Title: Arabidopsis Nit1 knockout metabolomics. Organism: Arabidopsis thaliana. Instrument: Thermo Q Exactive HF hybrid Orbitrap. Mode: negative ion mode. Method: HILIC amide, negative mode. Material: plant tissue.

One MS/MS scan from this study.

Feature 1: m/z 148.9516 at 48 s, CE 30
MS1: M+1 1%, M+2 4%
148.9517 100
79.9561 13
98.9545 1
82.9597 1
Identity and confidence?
CHF3O3S, seen as [M-H]-; assigned to Trifluoromethanesulfonic acid, O=S(=O)(O)C(F)(F)F. Likely class: Organic sulfonic acids and derivatives. (p = 0.95).
Structure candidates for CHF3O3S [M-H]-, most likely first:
Trifluoromethanesulfonic acid, O=S(=O)(O)C(F)(F)F (0.95)
none of these (0.05)
Peak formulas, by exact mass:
m/z 82.9597 FO2S-
m/z 98.9545 FO3S-
m/z 148.9517 CF3O3S- precursor
